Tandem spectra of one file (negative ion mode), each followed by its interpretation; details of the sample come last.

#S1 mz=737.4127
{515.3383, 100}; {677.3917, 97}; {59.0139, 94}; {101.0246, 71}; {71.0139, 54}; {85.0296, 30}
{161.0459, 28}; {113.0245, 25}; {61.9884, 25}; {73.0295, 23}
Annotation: Ion formula C39H61O13-; adduct and structure open. Collision energy 27.5.
Peak assignments: 677.3917 C37H57O11-; 515.3383 C31H47O6-; 161.0459 C6H9O5-; 113.0245 C5H5O3-; 101.0246 C4H5O3-; 85.0296 C4H5O2-; 73.0295 C3H5O2-; 71.0139 C3H3O2-; 59.0139 C2H3O2-

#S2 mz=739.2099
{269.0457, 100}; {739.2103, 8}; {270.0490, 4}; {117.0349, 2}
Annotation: Ion C33H39O19-, likely [M-H]- of C33H40O19; structure open. Class: Flavonoids. Collision energy 27.5.
Peak assignments: 739.2103 C33H39O19- (precursor); 269.0457 C15H9O5-

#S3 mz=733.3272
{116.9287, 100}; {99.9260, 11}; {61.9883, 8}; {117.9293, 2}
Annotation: Unassigned. Collision energy 27.5.

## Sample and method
Organism listed for the study: Clematis chinensis
Instrument: Q Exactive
Data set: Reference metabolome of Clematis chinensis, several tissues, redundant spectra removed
